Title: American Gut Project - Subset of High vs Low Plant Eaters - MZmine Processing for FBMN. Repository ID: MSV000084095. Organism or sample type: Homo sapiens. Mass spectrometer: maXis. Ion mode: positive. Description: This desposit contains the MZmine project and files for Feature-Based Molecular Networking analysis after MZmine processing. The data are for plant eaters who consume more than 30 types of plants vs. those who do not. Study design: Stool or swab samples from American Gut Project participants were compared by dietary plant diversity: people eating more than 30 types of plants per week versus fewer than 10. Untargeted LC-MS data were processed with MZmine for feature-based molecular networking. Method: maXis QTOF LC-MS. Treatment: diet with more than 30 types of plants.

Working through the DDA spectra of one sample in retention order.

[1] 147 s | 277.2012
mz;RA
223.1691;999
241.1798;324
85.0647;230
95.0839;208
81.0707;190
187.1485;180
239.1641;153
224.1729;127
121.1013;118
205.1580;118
Ion C14H29O5+, likely [M+H]+ of C14H28O5; structure open. Estimated probability 0.95.
Peak formulas, by exact mass: 85.0647 C5H9O+ | 121.1013 C9H13+ | 187.1485 C14H19+ (loss of H10O5) | 205.1580 C14H21O+ (loss of H8O4) | 223.1691 C14H23O2+ (loss of 3 H2O) | 241.1798 C14H25O3+ (loss of 2 H2O)

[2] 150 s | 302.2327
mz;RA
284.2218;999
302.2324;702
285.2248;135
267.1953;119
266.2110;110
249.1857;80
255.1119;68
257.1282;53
Ion C16H32NO4+, likely [M+H]+ of C16H31NO4; structure open. Estimated probability 0.94.
Peak formulas, by exact mass: 266.2110 C16H28NO2+ (loss of 2 H2O) | 267.1953 C16H27O3+ (loss of H2O + NH3) | 284.2218 C16H30NO3+ (loss of H2O) | 302.2324 C16H32NO4+ precursor

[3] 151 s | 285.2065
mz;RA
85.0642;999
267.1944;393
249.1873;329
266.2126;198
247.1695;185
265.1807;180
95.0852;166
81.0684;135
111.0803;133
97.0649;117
Ion formula C16H29O4+; adduct and structure open. Estimated probability 0.94.
Peak formulas, by exact mass: 85.0642 C5H9O+ | 95.0852 C7H11+ | 97.0649 C6H9O+ | 111.0803 C7H11O+ | 267.1944 C16H27O3+ (loss of H2O)

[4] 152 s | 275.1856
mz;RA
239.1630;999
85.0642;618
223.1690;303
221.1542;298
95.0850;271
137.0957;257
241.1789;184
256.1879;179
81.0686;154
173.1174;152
Ion C14H27O5+, likely [M+H]+ of C14H26O5; structure open. Estimated probability 0.91.
Peak formulas, by exact mass: 85.0642 C5H9O+ | 95.0850 C7H11+ | 137.0957 C9H13O+ | 173.1174 C9H17O3+ | 239.1630 C14H23O3+ (loss of 2 H2O)

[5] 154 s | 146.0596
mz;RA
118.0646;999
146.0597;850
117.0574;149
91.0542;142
Ion formula C9H8NO+; adduct and structure open. Estimated probability 1.00.
Peak formulas, by exact mass: 91.0542 C7H7+ (loss of C2HNO) | 117.0574 C8H7N+• | 118.0646 C8H8N+ (loss of CO) | 146.0597 C9H8NO+ precursor

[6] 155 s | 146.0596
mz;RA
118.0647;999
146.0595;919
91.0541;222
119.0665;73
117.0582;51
Ion formula C9H8NO+; adduct and structure open. Estimated probability 1.00.
Peak formulas, by exact mass: 91.0541 C7H7+ (loss of C2HNO) | 118.0647 C8H8N+ (loss of CO) | 146.0595 C9H8NO+ precursor

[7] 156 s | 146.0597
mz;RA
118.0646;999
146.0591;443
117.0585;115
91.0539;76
Ion formula C9H8NO+; adduct and structure open. Estimated probability 1.00.
Peak formulas, by exact mass: 91.0539 C7H7+ (loss of C2HNO) | 118.0646 C8H8N+ (loss of CO) | 146.0591 C9H8NO+ precursor

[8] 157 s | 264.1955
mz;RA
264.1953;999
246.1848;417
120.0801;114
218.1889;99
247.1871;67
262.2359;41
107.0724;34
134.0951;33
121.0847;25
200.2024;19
Ion formula C16H26NO2+; adduct and structure open. This ion alone may not settle the call. Estimated probability 0.96.
Peak formulas, by exact mass: 120.0801 C8H10N+ | 134.0951 C9H12N+ | 218.1889 C15H24N+ (loss of CH2O2) | 246.1848 C16H24NO+ (loss of H2O) | 264.1953 C16H26NO2+ precursor

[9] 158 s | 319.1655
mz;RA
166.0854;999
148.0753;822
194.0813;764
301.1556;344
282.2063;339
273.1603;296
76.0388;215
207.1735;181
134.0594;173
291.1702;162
Ion C17H23N2O4+, likely [M+H]+ of C17H22N2O4; structure open. Estimated probability 0.92.
Peak formulas, by exact mass: 76.0388 C2H6NO2+ | 134.0594 C8H8NO+ | 148.0753 C9H10NO+ | 166.0854 C9H12NO2+ | 194.0813 C10H12NO3+ | 207.1735 C14H23O+ | 273.1603 C16H21N2O2+ (loss of CH2O2) | 291.1702 C16H23N2O3+ (loss of CO)

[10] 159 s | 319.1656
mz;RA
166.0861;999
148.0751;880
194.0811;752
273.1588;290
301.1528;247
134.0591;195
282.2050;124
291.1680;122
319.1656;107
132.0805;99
Ion C17H23N2O4+, likely [M+H]+ of C17H22N2O4; structure open. Estimated probability 0.95.
Peak formulas, by exact mass: 132.0805 C9H10N+ | 134.0591 C8H8NO+ | 148.0751 C9H10NO+ | 166.0861 C9H12NO2+ | 194.0811 C10H12NO3+ | 273.1588 C16H21N2O2+ (loss of CH2O2) | 301.1528 C17H21N2O3+ (loss of H2O) | 319.1656 C17H23N2O4+ precursor

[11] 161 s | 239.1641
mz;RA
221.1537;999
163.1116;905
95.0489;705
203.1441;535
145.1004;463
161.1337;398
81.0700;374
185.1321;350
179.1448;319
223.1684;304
Ion formula C14H23O3+; adduct and structure open. Estimated probability 0.99.
Peak formulas, by exact mass: 81.0700 C6H9+ | 95.0489 C6H7O+ | 145.1004 C11H13+ (loss of C3H10O3) | 163.1116 C11H15O+ (loss of C3H8O2) | 185.1321 C14H17+ (loss of 3 H2O) | 221.1537 C14H21O2+ (loss of H2O)

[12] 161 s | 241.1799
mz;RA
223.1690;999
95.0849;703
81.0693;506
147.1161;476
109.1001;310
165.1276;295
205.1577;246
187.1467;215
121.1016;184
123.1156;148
Ion C14H25O3+, likely [M+H]+ of C14H24O3; structure open. Estimated probability 0.91.
Peak formulas, by exact mass: 81.0693 C6H9+ | 95.0849 C7H11+ | 109.1001 C8H13+ | 121.1016 C9H13+ | 123.1156 C9H15+ | 147.1161 C11H15+ (loss of C3H10O3) | 165.1276 C11H17O+ (loss of C3H8O2) | 187.1467 C14H19+ (loss of 3 H2O) | 205.1577 C14H21O+ (loss of 2 H2O) | 223.1690 C14H23O2+ (loss of H2O)

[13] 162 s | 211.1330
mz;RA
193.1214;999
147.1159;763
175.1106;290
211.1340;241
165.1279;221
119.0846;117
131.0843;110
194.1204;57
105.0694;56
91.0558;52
Ion formula C12H19O3+; adduct and structure open. Estimated probability 1.00.
Peak formulas, by exact mass: 105.0694 C8H9+ | 119.0846 C9H11+ (loss of C3H8O3) | 131.0843 C10H11+ (loss of C2H8O3) | 147.1159 C11H15+ (loss of CH2O2 + H2O) | 165.1279 C11H17O+ (loss of CH2O2) | 175.1106 C12H15O+ (loss of 2 H2O) | 193.1214 C12H17O2+ (loss of H2O) | 211.1340 C12H19O3+ precursor

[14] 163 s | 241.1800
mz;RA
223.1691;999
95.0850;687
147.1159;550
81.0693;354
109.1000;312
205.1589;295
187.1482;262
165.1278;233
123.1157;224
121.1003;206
Ion C14H25O3+, likely [M+H]+ of C14H24O3; structure open. Estimated probability 0.92.
Peak formulas, by exact mass: 81.0693 C6H9+ | 95.0850 C7H11+ | 109.1000 C8H13+ | 121.1003 C9H13+ | 123.1157 C9H15+ | 147.1159 C11H15+ (loss of C3H10O3) | 165.1278 C11H17O+ (loss of C3H8O2) | 187.1482 C14H19+ (loss of 3 H2O) | 205.1589 C14H21O+ (loss of 2 H2O) | 223.1691 C14H23O2+ (loss of H2O)

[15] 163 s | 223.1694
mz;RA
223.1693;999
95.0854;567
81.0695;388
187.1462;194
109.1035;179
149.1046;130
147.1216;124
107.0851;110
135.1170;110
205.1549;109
Ion formula C14H23O2+; adduct and structure open. Estimated probability 1.00.
Chance of each structure for C14H22O2 [M+H]+: Rishitin, C=C(C)C1CCC2=C(C1)C(C)C(O)C(O)C2: 0.25 | C=C1CCC2C(CC2(C)C)C(=O)CCC1O: 0.06 | CC1(C)C2CCC3(C)C(C2)C(=O)CCC13O: 0.04 | none of these: 0.65
Peak formulas, by exact mass: 81.0695 C6H9+ | 95.0854 C7H11+ | 107.0851 C8H11+ | 135.1170 C10H15+ (loss of C4H8O2) | 223.1693 C14H23O2+ precursor

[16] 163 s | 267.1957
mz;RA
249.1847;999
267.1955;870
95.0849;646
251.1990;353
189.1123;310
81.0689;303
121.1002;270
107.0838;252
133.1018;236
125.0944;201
Ion formula C16H27O3+; adduct and structure open. Estimated probability 1.00.
Peak formulas, by exact mass: 81.0689 C6H9+ | 95.0849 C7H11+ | 121.1002 C9H13+ | 249.1847 C16H25O2+ (loss of H2O) | 267.1955 C16H27O3+ precursor

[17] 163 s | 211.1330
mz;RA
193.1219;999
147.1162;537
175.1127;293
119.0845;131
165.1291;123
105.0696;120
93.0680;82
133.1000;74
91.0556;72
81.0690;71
Ion formula C12H19O3+; adduct and structure open. Estimated probability 1.00.
Peak formulas, by exact mass: 81.0690 C6H9+ | 105.0696 C8H9+ | 119.0845 C9H11+ (loss of C3H8O3) | 133.1000 C10H13+ (loss of C2H6O3) | 147.1162 C11H15+ (loss of CH2O2 + H2O) | 193.1219 C12H17O2+ (loss of H2O)

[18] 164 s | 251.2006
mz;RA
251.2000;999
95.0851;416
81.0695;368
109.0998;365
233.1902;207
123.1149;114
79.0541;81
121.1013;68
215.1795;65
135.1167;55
Ion formula C16H27O2+; adduct and structure open. Estimated probability 1.00.
Peak formulas, by exact mass: 79.0541 C6H7+ | 81.0695 C6H9+ | 95.0851 C7H11+ | 121.1013 C9H13+ | 135.1167 C10H15+ | 215.1795 C16H23+ (loss of 2 H2O) | 233.1902 C16H25O+ (loss of H2O) | 251.2000 C16H27O2+ precursor

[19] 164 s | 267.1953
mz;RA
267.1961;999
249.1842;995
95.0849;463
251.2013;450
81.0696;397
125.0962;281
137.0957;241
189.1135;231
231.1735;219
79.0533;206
Ion formula C16H27O3+; adduct and structure open. Estimated probability 1.00.
Peak formulas, by exact mass: 79.0533 C6H7+ | 81.0696 C6H9+ | 95.0849 C7H11+ | 125.0962 C8H13O+ | 137.0957 C9H13O+ | 231.1735 C16H23O+ (loss of 2 H2O) | 249.1842 C16H25O2+ (loss of H2O) | 267.1961 C16H27O3+ precursor

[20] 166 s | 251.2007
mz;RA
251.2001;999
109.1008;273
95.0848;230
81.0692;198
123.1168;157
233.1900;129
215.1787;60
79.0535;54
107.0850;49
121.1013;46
Ion formula C16H27O2+; adduct and structure open. Estimated probability 1.00.
Peak formulas, by exact mass: 79.0535 C6H7+ | 81.0692 C6H9+ | 95.0848 C7H11+ | 107.0850 C8H11+ | 109.1008 C8H13+ | 121.1013 C9H13+ | 123.1168 C9H15+ | 215.1787 C16H23+ (loss of 2 H2O) | 233.1900 C16H25O+ (loss of H2O) | 251.2001 C16H27O2+ precursor

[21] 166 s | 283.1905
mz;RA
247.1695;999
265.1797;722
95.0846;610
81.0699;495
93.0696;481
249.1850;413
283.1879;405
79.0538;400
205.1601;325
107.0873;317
Ion formula C16H27O4+; adduct and structure open. Estimated probability 0.97.
Peak formulas, by exact mass: 79.0538 C6H7+ | 81.0699 C6H9+ | 93.0696 C7H9+ | 95.0846 C7H11+ | 247.1695 C16H23O2+ (loss of 2 H2O) | 265.1797 C16H25O3+ (loss of H2O) | 283.1879 C16H27O4+ precursor

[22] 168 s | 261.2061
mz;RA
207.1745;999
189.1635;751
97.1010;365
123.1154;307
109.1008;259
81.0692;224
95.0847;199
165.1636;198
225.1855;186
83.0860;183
Ion C14H29O4+, likely [M+H]+ of C14H28O4; structure open. Estimated probability 0.96.
Peak formulas, by exact mass: 81.0692 C6H9+ | 83.0860 C6H11+ | 95.0847 C7H11+ | 97.1010 C7H13+ | 109.1008 C8H13+ | 165.1636 C12H21+ (loss of C2H8O4) | 189.1635 C14H21+ (loss of H8O4) | 207.1745 C14H23O+ (loss of 3 H2O)

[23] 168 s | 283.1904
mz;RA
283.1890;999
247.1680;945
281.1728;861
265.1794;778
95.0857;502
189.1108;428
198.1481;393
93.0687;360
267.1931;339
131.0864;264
Ion formula C16H27O4+; adduct and structure open. Estimated probability 0.95.
Peak formulas, by exact mass: 93.0687 C7H9+ | 95.0857 C7H11+ | 189.1108 C9H17O4+ (loss of C7H10) | 247.1680 C16H23O2+ (loss of 2 H2O) | 265.1794 C16H25O3+ (loss of H2O) | 283.1890 C16H27O4+ precursor

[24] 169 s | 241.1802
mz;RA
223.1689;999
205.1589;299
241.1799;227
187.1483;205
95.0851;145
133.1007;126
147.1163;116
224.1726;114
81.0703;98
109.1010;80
Ion C14H25O3+, likely [M+H]+ of C14H24O3; structure open. Estimated probability 0.77.
Peak formulas, by exact mass: 81.0703 C6H9+ | 95.0851 C7H11+ | 109.1010 C8H13+ | 147.1163 C11H15+ (loss of C3H10O3) | 187.1483 C14H19+ (loss of 3 H2O) | 205.1589 C14H21O+ (loss of 2 H2O) | 223.1689 C14H23O2+ (loss of H2O) | 241.1799 C14H25O3+ precursor

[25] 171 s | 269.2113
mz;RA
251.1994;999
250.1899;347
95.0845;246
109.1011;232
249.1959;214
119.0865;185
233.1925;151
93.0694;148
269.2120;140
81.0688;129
Ion formula C16H29O3+; adduct and structure open. Estimated probability 0.98.
Peak formulas, by exact mass: 81.0688 C6H9+ | 93.0694 C7H9+ | 95.0845 C7H11+ | 109.1011 C8H13+ | 251.1994 C16H27O2+ (loss of H2O) | 269.2120 C16H29O3+ precursor

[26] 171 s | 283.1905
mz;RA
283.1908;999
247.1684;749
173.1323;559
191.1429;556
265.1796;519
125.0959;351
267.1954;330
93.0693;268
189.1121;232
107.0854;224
Ion C16H27O4+, likely [M+H]+ of C16H26O4; structure open. Estimated probability 0.83.
Peak formulas, by exact mass: 93.0693 C7H9+ | 107.0854 C8H11+ | 125.0959 C8H13O+ | 173.1323 C13H17+ | 189.1121 C9H17O4+ (loss of C7H10) | 191.1429 C13H19O+ (loss of C3H8O3) | 247.1684 C16H23O2+ (loss of 2 H2O) | 265.1796 C16H25O3+ (loss of H2O) | 283.1908 C16H27O4+ precursor

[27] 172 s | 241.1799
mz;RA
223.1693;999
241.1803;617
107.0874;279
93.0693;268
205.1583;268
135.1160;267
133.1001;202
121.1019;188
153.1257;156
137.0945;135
Ion formula C14H25O3+; adduct and structure open. Estimated probability 0.98.
Peak formulas, by exact mass: 93.0693 C7H9+ | 135.1160 C10H15+ | 205.1583 C14H21O+ (loss of 2 H2O) | 223.1693 C14H23O2+ (loss of H2O) | 241.1803 C14H25O3+ precursor

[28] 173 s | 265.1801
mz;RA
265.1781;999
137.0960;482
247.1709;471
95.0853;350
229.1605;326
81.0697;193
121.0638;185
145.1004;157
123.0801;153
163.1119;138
Ion formula C16H25O3+; adduct and structure open. Estimated probability 0.97.
Peak formulas, by exact mass: 81.0697 C6H9+ | 95.0853 C7H11+ | 121.0638 C8H9O+ | 123.0801 C8H11O+ | 137.0960 C9H13O+ | 145.1004 C11H13+ | 163.1119 C11H15O+ | 265.1781 C16H25O3+ precursor

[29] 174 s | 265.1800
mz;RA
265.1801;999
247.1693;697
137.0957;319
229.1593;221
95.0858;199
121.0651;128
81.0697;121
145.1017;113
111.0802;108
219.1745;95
Ion formula C16H25O3+; adduct and structure open. Estimated probability 0.99. Co-elutes with 26, which gives this ion as a fragment: possibly formed in the source.
Peak formulas, by exact mass: 81.0697 C6H9+ | 95.0858 C7H11+ | 111.0802 C7H11O+ | 121.0651 C8H9O+ | 137.0957 C9H13O+ | 145.1017 C11H13+ | 219.1745 C15H23O+ (loss of CH2O2) | 247.1693 C16H23O2+ (loss of H2O) | 265.1801 C16H25O3+ precursor

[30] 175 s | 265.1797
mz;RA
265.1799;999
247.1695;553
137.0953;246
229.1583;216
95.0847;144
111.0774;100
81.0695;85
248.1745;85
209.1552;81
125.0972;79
Ion formula C16H25O3+; adduct and structure open. Estimated probability 1.00. Co-elutes with 26, which gives this ion as a fragment: possibly formed in the source.
Peak formulas, by exact mass: 81.0695 C6H9+ | 95.0847 C7H11+ | 137.0953 C9H13O+ | 229.1583 C16H21O+ (loss of 2 H2O) | 247.1695 C16H23O2+ (loss of H2O) | 265.1799 C16H25O3+ precursor

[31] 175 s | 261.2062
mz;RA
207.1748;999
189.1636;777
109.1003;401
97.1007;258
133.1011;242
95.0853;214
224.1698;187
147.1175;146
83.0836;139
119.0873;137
Ion formula C14H29O4+; adduct and structure open. Estimated probability 0.95.
Chance of each structure for C14H28O4 [M+H]+: 3,11-dihydroxy-6,8-dimethyldodecanoic acid, CC(O)CCC(C)CC(C)CCC(O)CC(=O)O: 0.17 | Ipurolic acid, CCCC(O)CCCCCCCC(O)CC(=O)O: 0.13 | 7,11-dihydroxytetradecanoic acid, CCCC(O)CCCC(O)CCCCCC(=O)O: 0.06 | 3,13-dihydroxymyristic acid, CC(O)CCCCCCCCCC(O)CC(=O)O: 0.06 | 10,13-dihydroxytetradecanoic acid, CC(O)CCC(O)CCCCCCCCC(=O)O: 0.04 | none of these: 0.54
Peak formulas, by exact mass: 95.0853 C7H11+ | 97.1007 C7H13+ | 109.1003 C8H13+ | 133.1011 C10H13+ | 189.1636 C14H21+ (loss of H8O4) | 207.1748 C14H23O+ (loss of 3 H2O)

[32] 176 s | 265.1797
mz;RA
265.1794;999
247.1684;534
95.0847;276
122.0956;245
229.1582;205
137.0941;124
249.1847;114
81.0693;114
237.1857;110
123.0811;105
Ion formula C16H25O3+; adduct and structure open. Estimated probability 0.99.
Peak formulas, by exact mass: 81.0693 C6H9+ | 95.0847 C7H11+ | 123.0811 C8H11O+ | 229.1582 C16H21O+ (loss of 2 H2O) | 247.1684 C16H23O2+ (loss of H2O) | 265.1794 C16H25O3+ precursor

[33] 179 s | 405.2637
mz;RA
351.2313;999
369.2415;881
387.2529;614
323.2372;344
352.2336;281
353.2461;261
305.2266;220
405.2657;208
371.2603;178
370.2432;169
Formula C24H36O5, ion [M+H]+. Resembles 3a-7,12-diketo-cholanic-acid (CC(CCC(=O)O)C1CCC2C3C(=O)CC4CC(O)CCC4(C)C3CC(=O)C12C) but not peak for peak; possibly an isomer.
Peak formulas, by exact mass: 305.2266 C23H29+ | 323.2372 C23H31O+ (loss of CH6O4) | 351.2313 C24H31O2+ (loss of 3 H2O) | 369.2415 C24H33O3+ (loss of 2 H2O) | 387.2529 C24H35O4+ (loss of H2O) | 405.2657 C24H37O5+ precursor

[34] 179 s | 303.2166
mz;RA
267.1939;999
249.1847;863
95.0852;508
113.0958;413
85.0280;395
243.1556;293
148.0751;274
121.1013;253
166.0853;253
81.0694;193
Ion formula C16H31O5+; adduct and structure open. Estimated probability 0.92.
Peak formulas, by exact mass: 81.0694 C6H9+ | 85.0280 C4H5O2+ | 95.0852 C7H11+ | 113.0958 C7H13O+ | 121.1013 C9H13+ | 249.1847 C16H25O2+ (loss of 3 H2O) | 267.1939 C16H27O3+ (loss of 2 H2O)

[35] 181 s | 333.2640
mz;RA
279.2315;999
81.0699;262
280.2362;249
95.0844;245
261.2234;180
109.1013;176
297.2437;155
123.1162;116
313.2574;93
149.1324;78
Ion C18H37O5+, likely [M+H]+ of C18H36O5; structure open. Estimated probability 0.95.
Peak formulas, by exact mass: 81.0699 C6H9+ | 95.0844 C7H11+ | 109.1013 C8H13+ | 123.1162 C9H15+ | 149.1324 C11H17+ | 279.2315 C18H31O2+ (loss of 3 H2O)

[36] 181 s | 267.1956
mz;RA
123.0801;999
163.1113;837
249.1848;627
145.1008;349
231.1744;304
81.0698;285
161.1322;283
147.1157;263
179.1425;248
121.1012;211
Ion formula C16H27O3+; adduct and structure open. Estimated probability 1.00. Possibly an in-source product of 34.
Peak formulas, by exact mass: 81.0698 C6H9+ | 121.1012 C9H13+ | 123.0801 C8H11O+ | 145.1008 C11H13+ | 147.1157 C11H15+ | 161.1322 C12H17+ | 163.1113 C11H15O+ | 179.1425 C12H19O+ (loss of C4H8O2) | 231.1744 C16H23O+ (loss of 2 H2O) | 249.1848 C16H25O2+ (loss of H2O)

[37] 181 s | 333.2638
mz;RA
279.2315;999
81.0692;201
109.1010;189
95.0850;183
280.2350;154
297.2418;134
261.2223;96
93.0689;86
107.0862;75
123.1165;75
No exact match. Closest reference: 13,14-dihydro Prostaglandin F1-alpha, CCCCCC(O)CCC1C(O)CC(O)C1CCCCCCC(=O)O ([M+H]+ 359.2792), shifted by -26.0157 (-C2H2). Likely C18H36O5, observed as [M+H]+. The link is tentative.
Peak formulas, by exact mass: 81.0692 C6H9+ | 93.0689 C7H9+ | 95.0850 C7H11+ | 107.0862 C8H11+ | 109.1010 C8H13+ | 123.1165 C9H15+ | 279.2315 C18H31O2+ (loss of 3 H2O) | 297.2418 C18H33O3+ (loss of 2 H2O)

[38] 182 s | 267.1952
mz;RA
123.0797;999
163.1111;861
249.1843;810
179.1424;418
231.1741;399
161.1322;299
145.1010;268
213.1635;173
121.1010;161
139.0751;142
Ion formula C16H27O3+; adduct and structure open. Estimated probability 1.00.
Peak formulas, by exact mass: 121.1010 C9H13+ | 123.0797 C8H11O+ | 139.0751 C8H11O2+ | 145.1010 C11H13+ | 161.1322 C12H17+ | 163.1111 C11H15O+ | 179.1424 C12H19O+ (loss of C4H8O2) | 213.1635 C16H21+ (loss of 3 H2O) | 231.1741 C16H23O+ (loss of 2 H2O) | 249.1843 C16H25O2+ (loss of H2O)
